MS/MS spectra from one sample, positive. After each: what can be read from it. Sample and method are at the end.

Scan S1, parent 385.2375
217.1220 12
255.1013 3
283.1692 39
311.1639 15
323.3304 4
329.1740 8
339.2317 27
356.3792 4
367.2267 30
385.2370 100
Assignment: Ion formula C24H33O4+; adduct and structure open. (p = 1.00). Retention time: 2074 s.
Fragment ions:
m/z 385.2370 C24H33O4+ (precursor)
m/z 367.2267 C24H31O3+ loss of H2O
m/z 339.2317 C23H31O2+ loss of CH2O2
m/z 329.1740 C20H25O4+ loss of C4H8
m/z 311.1639 C20H23O3+ loss of C4H10O
m/z 283.1692 C19H23O2+ loss of C5H10O2
m/z 255.1013 C16H15O3+ loss of C8H18O
m/z 217.1220 C14H17O2+ loss of C10H16O2

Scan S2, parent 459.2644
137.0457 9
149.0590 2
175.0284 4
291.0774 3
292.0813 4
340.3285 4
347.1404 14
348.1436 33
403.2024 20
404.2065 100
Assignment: No confident match or formula. Retention time: 1992 s.

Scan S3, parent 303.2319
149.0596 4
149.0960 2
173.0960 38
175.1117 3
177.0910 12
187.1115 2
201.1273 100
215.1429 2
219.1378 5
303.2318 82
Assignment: Ion formula C20H31O2+; adduct and structure open. (p = 0.99). Retention time: 1435 s.
Fragment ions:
m/z 303.2318 C20H31O2+ (precursor)
m/z 219.1378 C14H19O2+ loss of C6H12
m/z 201.1273 C14H17O+ loss of C6H14O
m/z 177.0910 C11H13O2+ loss of C9H18
m/z 173.0960 C12H13O+ loss of C8H18O
m/z 149.0596 C9H9O2+ loss of C11H22

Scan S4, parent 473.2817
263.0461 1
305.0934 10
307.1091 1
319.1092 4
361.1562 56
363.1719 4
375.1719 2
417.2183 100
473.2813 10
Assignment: Likely formula C28H41O4P ([M+H]+, ion C28H42O4P+). (p = 0.92). Retention time: 1824 s.
Fragment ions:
m/z 473.2813 C28H42O4P+ (precursor)
m/z 417.2183 C24H34O4P+ loss of C4H8
m/z 361.1562 C20H26O4P+ loss of C8H16
m/z 305.0934 C16H18O4P+ loss of C12H24
Chance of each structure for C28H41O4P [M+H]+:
CC(C)(C)c1cc2c(c(C(C)(C)C)c1)OP(=O)(O)Oc1c-2cc(C(C)(C)C)cc1C(C)(C)C 0.49
CCCc1cc2c(c(C(C)(C)C)c1)OP(=O)(O)Oc1c(cc(CCC)cc1C(C)(C)C)CC2 0.03
other 0.48

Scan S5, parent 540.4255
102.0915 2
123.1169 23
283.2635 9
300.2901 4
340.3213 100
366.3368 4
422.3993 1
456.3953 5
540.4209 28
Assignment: Likely formula C31H57NO6 ([M+H]+, ion C31H58NO6+). (p = 0.92). Retention time: 2122 s.
Fragment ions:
m/z 540.4209 C31H58NO6+ (precursor)
m/z 366.3368 C23H44NO2+ loss of C8H14O4
m/z 340.3213 C21H42NO2+
m/z 300.2901 C18H38NO2+
m/z 283.2635 C18H35O2+
m/z 123.1169 C9H15+
Chance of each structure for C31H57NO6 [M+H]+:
CCCCCCCCCCCCCCCC(=O)OCCN1C(C)(C)CC(OC(=O)CCC(=O)O)CC1(C)C (in silico) 0.22
other 0.78

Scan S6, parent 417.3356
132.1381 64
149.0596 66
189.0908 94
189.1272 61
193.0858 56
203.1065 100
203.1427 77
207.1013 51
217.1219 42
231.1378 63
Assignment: Ion formula C27H45O3+; adduct and structure open. (p = 0.98). Retention time: 2159 s.
Fragment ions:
m/z 231.1378 C15H19O2+ loss of C12H26O
m/z 217.1219 C14H17O2+
m/z 207.1013 C12H15O3+
m/z 203.1427 C14H19O+
m/z 203.1065 C13H15O2+
m/z 193.0858 C11H13O3+
m/z 189.1272 C13H17O+
m/z 189.0908 C12H13O2+
m/z 149.0596 C9H9O2+

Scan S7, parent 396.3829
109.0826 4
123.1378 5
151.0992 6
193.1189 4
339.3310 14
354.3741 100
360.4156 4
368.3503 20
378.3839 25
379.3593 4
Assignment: Ion formula C25H50NO2+; adduct and structure open. (p = 0.93). Retention time: 1843 s.
Fragment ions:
m/z 379.3593 C25H47O2+ loss of NH3
m/z 368.3503 C23H46NO2+ loss of C2H4
m/z 354.3741 C23H48NO+ loss of C2H2O

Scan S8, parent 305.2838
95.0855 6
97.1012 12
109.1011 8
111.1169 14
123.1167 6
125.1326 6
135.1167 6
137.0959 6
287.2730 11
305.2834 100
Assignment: Ion formula C21H37O+; adduct and structure open. (p = 0.97). Retention time: 1750 s.
Fragment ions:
m/z 305.2834 C21H37O+ (precursor)
m/z 287.2730 C21H35+ loss of H2O
m/z 137.0959 C9H13O+ loss of C12H24
m/z 135.1167 C10H15+ loss of C11H22O
m/z 125.1326 C9H17+ loss of C12H20O
m/z 123.1167 C9H15+ loss of C12H22O
m/z 111.1169 C8H15+ loss of C13H22O
m/z 109.1011 C8H13+ loss of C13H24O
m/z 97.1012 C7H13+
m/z 95.0855 C7H11+

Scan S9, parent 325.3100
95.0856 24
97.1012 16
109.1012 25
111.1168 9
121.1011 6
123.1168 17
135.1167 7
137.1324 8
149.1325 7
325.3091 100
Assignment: Likely formula C21H40O2 ([M+H]+, ion C21H41O2+). (p = 0.90). Retention time: 1595 s.
Fragment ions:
m/z 325.3091 C21H41O2+ (precursor)
m/z 149.1325 C11H17+ loss of C10H24O2
m/z 137.1324 C10H17+ loss of C11H24O2
m/z 135.1167 C10H15+ loss of C11H26O2
m/z 123.1168 C9H15+
m/z 121.1011 C9H13+
m/z 111.1168 C8H15+
m/z 109.1012 C8H13+
m/z 97.1012 C7H13+
m/z 95.0856 C7H11+

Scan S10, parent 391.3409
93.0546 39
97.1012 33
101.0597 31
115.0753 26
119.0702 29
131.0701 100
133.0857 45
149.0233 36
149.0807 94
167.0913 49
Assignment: Likely formula C22H46O5 ([M+H]+, ion C22H47O5+). (p = 0.98). Retention time: 1655 s.
Fragment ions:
m/z 167.0913 C6H15O5+
m/z 149.0807 C6H13O4+
m/z 131.0701 C6H11O3+
m/z 119.0702 C5H11O3+
m/z 115.0753 C6H11O2+
m/z 101.0597 C5H9O2+
m/z 97.1012 C7H13+
m/z 93.0546 C3H9O3+
Chance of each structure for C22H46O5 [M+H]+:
CC(C)CCCC(C)CCCC(C)CCCOCC(O)COCC(O)CO 0.26
3-(3-hexadecoxy-2-hydroxypropoxy)propane-1,2-diol, CCCCCCCCCCCCCCCCOCC(O)COCC(O)CO 0.14
other 0.60

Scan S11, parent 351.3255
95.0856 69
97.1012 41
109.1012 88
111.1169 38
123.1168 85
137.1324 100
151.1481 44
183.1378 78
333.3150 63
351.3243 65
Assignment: Ion formula C23H43O2+; adduct and structure open. (p = 0.98). Retention time: 2129 s.
Fragment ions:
m/z 351.3243 C23H43O2+ (precursor)
m/z 333.3150 C23H41O+ loss of H2O
m/z 183.1378 C11H19O2+ loss of C12H24
m/z 151.1481 C11H19+
m/z 137.1324 C10H17+
m/z 123.1168 C9H15+
m/z 111.1169 C8H15+
m/z 109.1012 C8H13+
m/z 97.1012 C7H13+
m/z 95.0856 C7H11+

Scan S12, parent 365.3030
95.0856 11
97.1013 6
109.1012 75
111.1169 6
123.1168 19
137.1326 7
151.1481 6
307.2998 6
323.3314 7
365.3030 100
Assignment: Tentative composition C23H41O3+. (p = 0.83). Retention time: 1886 s.
Fragment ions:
m/z 365.3030 C23H41O3+ (precursor)
m/z 307.2998 C21H39O+ loss of C2H2O2
m/z 151.1481 C11H19+
m/z 137.1326 C10H17+
m/z 123.1168 C9H15+
m/z 111.1169 C8H15+
m/z 109.1012 C8H13+
m/z 97.1013 C7H13+
m/z 95.0856 C7H11+

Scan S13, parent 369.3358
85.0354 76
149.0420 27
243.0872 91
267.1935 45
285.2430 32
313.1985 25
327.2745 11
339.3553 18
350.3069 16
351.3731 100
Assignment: No annotation. Retention time: 2079 s.

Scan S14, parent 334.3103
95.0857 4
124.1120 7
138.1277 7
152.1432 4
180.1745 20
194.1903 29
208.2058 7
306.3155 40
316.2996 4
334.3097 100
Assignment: Ion formula C22H40NO+; adduct and structure open. (p = 0.99). Retention time: 1565 s.
Fragment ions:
m/z 334.3097 C22H40NO+ (precursor)
m/z 316.2996 C22H38N+ loss of H2O
m/z 306.3155 C21H40N+ loss of CO
m/z 208.2058 C14H26N+ loss of C8H14O
m/z 194.1903 C13H24N+ loss of C9H16O
m/z 180.1745 C12H22N+ loss of C10H18O
m/z 152.1432 C10H18N+ loss of C12H22O
m/z 138.1277 C9H16N+ loss of C13H24O
m/z 124.1120 C8H14N+
m/z 95.0857 C7H11+

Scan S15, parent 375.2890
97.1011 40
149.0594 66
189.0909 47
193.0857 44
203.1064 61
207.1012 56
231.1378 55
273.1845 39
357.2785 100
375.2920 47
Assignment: Ion formula C24H39O3+; adduct and structure open. (p = 1.00). Retention time: 1659 s.
Fragment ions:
m/z 375.2920 C24H39O3+ (precursor)
m/z 357.2785 C24H37O2+ loss of H2O
m/z 273.1845 C18H25O2+ loss of C6H14O
m/z 231.1378 C15H19O2+ loss of C9H20O
m/z 207.1012 C12H15O3+ loss of C12H24
m/z 203.1064 C13H15O2+ loss of C11H24O
m/z 193.0857 C11H13O3+ loss of C13H26
m/z 189.0909 C12H13O2+ loss of C12H26O
m/z 149.0594 C9H9O2+
m/z 97.1011 C7H13+

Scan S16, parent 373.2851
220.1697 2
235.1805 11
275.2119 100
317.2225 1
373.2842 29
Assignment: Likely formula C23H36N2O2 ([M+H]+, ion C23H37N2O2+). (p = 0.91). Retention time: 2042 s.
Fragment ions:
m/z 373.2842 C23H37N2O2+ (precursor)
m/z 275.2119 C17H27N2O+ loss of C6H10O
m/z 235.1805 C14H23N2O+ loss of C9H14O

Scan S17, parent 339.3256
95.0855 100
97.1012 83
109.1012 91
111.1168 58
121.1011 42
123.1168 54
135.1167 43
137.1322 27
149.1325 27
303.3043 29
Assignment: Likely formula C22H42O2 ([M+H]+, ion C22H43O2+). (p = 0.93). Retention time: 2017 s.
Fragment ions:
m/z 303.3043 C22H39+ loss of 2 H2O
m/z 149.1325 C11H17+ loss of C11H26O2
m/z 137.1322 C10H17+
m/z 135.1167 C10H15+
m/z 123.1168 C9H15+
m/z 121.1011 C9H13+
m/z 111.1168 C8H15+
m/z 109.1012 C8H13+
m/z 97.1012 C7H13+
m/z 95.0855 C7H11+

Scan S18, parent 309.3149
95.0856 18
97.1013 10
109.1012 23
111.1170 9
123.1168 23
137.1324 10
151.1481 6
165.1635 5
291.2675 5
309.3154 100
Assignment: Ion formula C21H41O+; adduct and structure open. (p = 1.00). Retention time: 1784 s.
Fragment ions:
m/z 309.3154 C21H41O+ (precursor)
m/z 165.1635 C12H21+ loss of C9H20O
m/z 151.1481 C11H19+ loss of C10H22O
m/z 137.1324 C10H17+ loss of C11H24O
m/z 123.1168 C9H15+ loss of C12H26O
m/z 111.1170 C8H15+ loss of C13H26O
m/z 109.1012 C8H13+
m/z 97.1013 C7H13+
m/z 95.0856 C7H11+

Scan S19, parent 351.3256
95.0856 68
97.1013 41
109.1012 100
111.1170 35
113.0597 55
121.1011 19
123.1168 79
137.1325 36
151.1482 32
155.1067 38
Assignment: Likely formula C23H42O2 ([M+H]+, ion C23H43O2+). (p = 0.73). Retention time: 1951 s.
Fragment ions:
m/z 155.1067 C9H15O2+ loss of C14H28
m/z 151.1482 C11H19+
m/z 137.1325 C10H17+
m/z 123.1168 C9H15+
m/z 121.1011 C9H13+
m/z 113.0597 C6H9O2+
m/z 111.1170 C8H15+
m/z 109.1012 C8H13+
m/z 97.1013 C7H13+
m/z 95.0856 C7H11+

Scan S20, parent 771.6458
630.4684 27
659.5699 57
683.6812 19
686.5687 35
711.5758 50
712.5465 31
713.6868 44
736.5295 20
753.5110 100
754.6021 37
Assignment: Unassigned. Retention time: 1764 s.

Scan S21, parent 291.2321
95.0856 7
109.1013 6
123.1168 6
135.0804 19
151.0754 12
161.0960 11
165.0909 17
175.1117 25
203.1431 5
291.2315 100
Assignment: Ion formula C19H31O2+; adduct and structure open. (p = 0.97). Retention time: 1515 s.
Fragment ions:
m/z 291.2315 C19H31O2+ (precursor)
m/z 203.1431 C14H19O+ loss of C5H12O
m/z 175.1117 C12H15O+ loss of C7H16O
m/z 165.0909 C10H13O2+ loss of C9H18
m/z 161.0960 C11H13O+ loss of C8H18O
m/z 151.0754 C9H11O2+ loss of C10H20
m/z 135.0804 C9H11O+ loss of C10H20O
m/z 123.1168 C9H15+ loss of C10H16O2
m/z 109.1013 C8H13+ loss of C11H18O2
m/z 95.0856 C7H11+ loss of C12H20O2

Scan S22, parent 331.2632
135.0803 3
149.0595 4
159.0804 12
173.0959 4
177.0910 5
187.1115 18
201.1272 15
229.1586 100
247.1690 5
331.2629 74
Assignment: Ion formula C22H35O2+; adduct and structure open. (p = 0.98). Retention time: 1664 s.
Fragment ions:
m/z 331.2629 C22H35O2+ (precursor)
m/z 247.1690 C16H23O2+ loss of C6H12
m/z 229.1586 C16H21O+ loss of C6H14O
m/z 201.1272 C14H17O+ loss of C8H18O
m/z 187.1115 C13H15O+ loss of C9H20O
m/z 177.0910 C11H13O2+ loss of C11H22
m/z 159.0804 C11H11O+ loss of C11H24O

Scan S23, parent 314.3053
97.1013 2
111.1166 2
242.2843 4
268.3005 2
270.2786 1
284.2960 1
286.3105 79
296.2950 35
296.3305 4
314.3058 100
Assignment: Likely formula C19H39NO2 ([M+H]+, ion C19H40NO2+). (p = 0.82). Retention time: 1617 s.
Fragment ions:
m/z 314.3058 C19H40NO2+ (precursor)
m/z 296.2950 C19H38NO+ loss of H2O
m/z 286.3105 C18H40NO+ loss of CO
m/z 242.2843 C16H36N+ loss of C3H4O2

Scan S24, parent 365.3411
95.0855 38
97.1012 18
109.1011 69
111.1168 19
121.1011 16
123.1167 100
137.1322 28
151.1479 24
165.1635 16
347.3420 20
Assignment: Likely formula C24H44O2 ([M+H]+, ion C24H45O2+). (p = 0.81). Retention time: 1630 s.
Fragment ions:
m/z 165.1635 C12H21+
m/z 151.1479 C11H19+
m/z 137.1322 C10H17+
m/z 123.1167 C9H15+
m/z 121.1011 C9H13+
m/z 111.1168 C8H15+
m/z 109.1011 C8H13+
m/z 97.1012 C7H13+
m/z 95.0855 C7H11+

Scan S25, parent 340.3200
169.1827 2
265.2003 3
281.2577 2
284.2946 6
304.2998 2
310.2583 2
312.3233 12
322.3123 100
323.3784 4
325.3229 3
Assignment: Ion formula C21H42NO2+; adduct and structure open. (p = 0.98). Retention time: 1677 s.
Fragment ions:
m/z 322.3123 C21H40NO+ loss of H2O
m/z 284.2946 C18H38NO+ loss of C3H4O

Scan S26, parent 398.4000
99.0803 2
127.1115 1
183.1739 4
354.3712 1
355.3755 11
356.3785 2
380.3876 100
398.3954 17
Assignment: C25H52NO2+ fits the precursor and fragments; [M+H]+ of C25H51NO2. Structure not assigned. Retention time: 1837 s.
Fragment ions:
m/z 398.3954 C25H52NO2+ (precursor)
m/z 380.3876 C25H50NO+ loss of H2O
m/z 183.1739 C12H23O+

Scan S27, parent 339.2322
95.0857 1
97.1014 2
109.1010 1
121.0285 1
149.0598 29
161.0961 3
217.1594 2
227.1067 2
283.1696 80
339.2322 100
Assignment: Likely formula C23H30O2 ([M+H]+, ion C23H31O2+). (p = 0.95). Retention time: 1483 s.
Fragment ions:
m/z 339.2322 C23H31O2+ (precursor)
m/z 283.1696 C19H23O2+ loss of C4H8
m/z 149.0598 C9H9O2+ loss of C14H22
Chance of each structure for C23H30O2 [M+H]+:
CCOc1ccc(C(=O)c2cc(C(C)(C)C)cc(C(C)(C)C)c2)cc1 (in silico) 0.12
other 0.88

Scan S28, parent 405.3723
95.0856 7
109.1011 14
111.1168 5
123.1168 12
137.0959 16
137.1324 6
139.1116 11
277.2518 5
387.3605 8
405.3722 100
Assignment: Tentative composition C27H49O2+. (p = 0.80). Retention time: 1572 s.
Fragment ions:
m/z 405.3722 C27H49O2+ (precursor)
m/z 387.3605 C27H47O+ loss of H2O
m/z 277.2518 C19H33O+ loss of C8H16O
m/z 139.1116 C9H15O+
m/z 137.1324 C10H17+
m/z 137.0959 C9H13O+
m/z 123.1168 C9H15+
m/z 111.1168 C8H15+
m/z 109.1011 C8H13+
m/z 95.0856 C7H11+

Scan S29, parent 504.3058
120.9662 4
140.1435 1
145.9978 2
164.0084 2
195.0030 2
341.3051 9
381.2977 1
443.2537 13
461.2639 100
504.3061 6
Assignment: LPE 18:0, C23H48NO7P, [M+Na]+ (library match). The spectrum gives chain length, not branching or attachment site. Retention time: 1511 s.
Fragment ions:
m/z 504.3061 C23H48NNaO7P+ (precursor)
m/z 461.2639 C21H43NaO7P+ loss of C2H5N
m/z 443.2537 C21H41NaO6P+ loss of C2H7NO
m/z 381.2977 C21H42NaO4+ loss of C2H6NO3P
m/z 341.3051 C21H41O3+ loss of C2H7NNaO4P
m/z 195.0030 C3H9NaO6P+
m/z 164.0084 C2H8NNaO4P+
m/z 145.9978 C2H6NNaO3P+

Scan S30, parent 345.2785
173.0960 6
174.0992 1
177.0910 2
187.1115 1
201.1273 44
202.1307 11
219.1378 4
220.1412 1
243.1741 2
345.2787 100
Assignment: Ion formula C23H37O2+; adduct and structure open. (p = 0.97). Retention time: 1913 s.
Fragment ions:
m/z 345.2787 C23H37O2+ (precursor)
m/z 243.1741 C17H23O+ loss of C6H14O
m/z 219.1378 C14H19O2+ loss of C9H18
m/z 201.1273 C14H17O+ loss of C9H20O
m/z 177.0910 C11H13O2+ loss of C12H24
m/z 173.0960 C12H13O+ loss of C11H24O

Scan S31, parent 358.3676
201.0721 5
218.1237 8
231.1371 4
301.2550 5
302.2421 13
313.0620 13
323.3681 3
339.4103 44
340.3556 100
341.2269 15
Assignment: Ion formula C22H48NO2+; adduct and structure open. (p = 0.92). Retention time: 1727 s.
Fragment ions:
m/z 340.3556 C22H46NO+ loss of H2O

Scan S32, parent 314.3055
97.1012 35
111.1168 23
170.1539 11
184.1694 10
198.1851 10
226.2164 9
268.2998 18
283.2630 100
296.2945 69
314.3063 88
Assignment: Likely formula C19H39NO2 ([M+H]+, ion C19H40NO2+). (p = 0.97). Retention time: 1677 s.
Fragment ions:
m/z 314.3063 C19H40NO2+ (precursor)
m/z 296.2945 C19H38NO+ loss of H2O
m/z 283.2630 C18H35O2+ loss of CH5N
m/z 268.2998 C18H38N+ loss of CH2O2
m/z 226.2164 C14H28NO+ loss of C5H12O
m/z 198.1851 C12H24NO+ loss of C7H16O
m/z 184.1694 C11H22NO+ loss of C8H18O
m/z 170.1539 C10H20NO+ loss of C9H20O
m/z 111.1168 C8H15+
m/z 97.1012 C7H13+

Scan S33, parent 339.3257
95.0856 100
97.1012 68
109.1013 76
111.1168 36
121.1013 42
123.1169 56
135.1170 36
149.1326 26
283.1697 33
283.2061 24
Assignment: Likely formula C22H42O2 ([M+H]+, ion C22H43O2+). (p = 0.93). Retention time: 2081 s.
Fragment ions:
m/z 149.1326 C11H17+ loss of C11H26O2
m/z 135.1170 C10H15+
m/z 123.1169 C9H15+
m/z 121.1013 C9H13+
m/z 111.1168 C8H15+
m/z 109.1013 C8H13+
m/z 97.1012 C7H13+
m/z 95.0856 C7H11+

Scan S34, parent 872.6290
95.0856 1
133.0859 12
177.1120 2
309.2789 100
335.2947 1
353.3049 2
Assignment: Likely formula C44H86O15 ([M+NH4]+, ion C44H90NO15+). (p = 0.91). Retention time: 1449 s.
Fragment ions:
m/z 309.2789 C20H37O2+
m/z 133.0859 C6H13O3+
Chance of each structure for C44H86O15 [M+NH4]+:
CCCCCCCCC=CCCCCCCCC(=O)OCCOCCOCCOCCOCCOCCOCCOCCOCCOCCOCCOCCOCCO (in silico) 0.20
other 0.80

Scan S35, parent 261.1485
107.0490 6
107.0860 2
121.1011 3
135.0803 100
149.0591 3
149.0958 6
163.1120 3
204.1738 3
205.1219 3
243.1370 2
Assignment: Ion formula C16H21O3+; adduct and structure open. (p = 0.99). Retention time: 2044 s.
Fragment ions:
m/z 149.0958 C10H13O+ loss of C6H8O2
m/z 135.0803 C9H11O+ loss of C7H10O2
m/z 107.0490 C7H7O+ loss of C9H14O2

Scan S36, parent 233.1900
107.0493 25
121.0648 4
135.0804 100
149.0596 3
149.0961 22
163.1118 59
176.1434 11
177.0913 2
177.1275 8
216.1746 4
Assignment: Ion formula C16H25O+; adduct and structure open. (p = 1.00). Retention time: 1962 s.
Fragment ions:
m/z 177.1275 C12H17O+ loss of C4H8
m/z 163.1118 C11H15O+ loss of C5H10
m/z 149.0961 C10H13O+ loss of C6H12
m/z 135.0804 C9H11O+ loss of C7H14
m/z 121.0648 C8H9O+ loss of C8H16
m/z 107.0493 C7H7O+ loss of C9H18
Chance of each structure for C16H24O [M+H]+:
6-ethoxy-1,1,4,4-tetramethyl-2,3-dihydronaphthalene, CCOc1ccc2c(c1)C(C)(C)CCC2(C)C 0.06
3-ethyl-5,5,8,8-tetramethyl-6,7-dihydronaphthalen-2-ol, CCc1cc2c(cc1O)C(C)(C)CCC2(C)C 0.05
other 0.89

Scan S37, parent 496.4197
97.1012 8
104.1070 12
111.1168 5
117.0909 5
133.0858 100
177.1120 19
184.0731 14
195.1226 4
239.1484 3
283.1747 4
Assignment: Likely formula C26H54O7 ([M+NH4]+, ion C26H58NO7+). (p = 0.92). Retention time: 1463 s.
Fragment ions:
m/z 195.1226 C8H19O5+
m/z 117.0909 C6H13O2+
m/z 111.1168 C8H15+
m/z 97.1012 C7H13+
Chance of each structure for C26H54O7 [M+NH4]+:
3,6,9,12,15,18-Hexaoxadotriacontan-1-ol, CCCCCCCCCCCCCCOCCOCCOCCOCCOCCOCCO 0.41
CCCCCCCCCCCCC(C)OCCOCCOCCOCCOCCOCCO (in silico) 0.07
other 0.52

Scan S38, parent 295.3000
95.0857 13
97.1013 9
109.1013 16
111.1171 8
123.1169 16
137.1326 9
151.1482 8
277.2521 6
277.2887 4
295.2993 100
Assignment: Tentative composition C20H39O+. (p = 0.90). Retention time: 1512 s.
Fragment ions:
m/z 295.2993 C20H39O+ (precursor)
m/z 277.2887 C20H37+ loss of H2O
m/z 151.1482 C11H19+ loss of C9H20O
m/z 137.1326 C10H17+ loss of C10H22O
m/z 123.1169 C9H15+ loss of C11H24O
m/z 111.1171 C8H15+ loss of C12H24O
m/z 109.1013 C8H13+ loss of C12H26O
m/z 97.1013 C7H13+ loss of C13H26O
m/z 95.0857 C7H11+

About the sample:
Species: Homo sapiens
MS platform: LTQ Orbitrap Velos
Sample metadata: treatment: mock infection; material: primary human airway epithelial cells; time: 36 h; method: lipidomics LC-MS/MS positive mode, HSS T3 column, LTQ Orbitrap Velos
Dataset: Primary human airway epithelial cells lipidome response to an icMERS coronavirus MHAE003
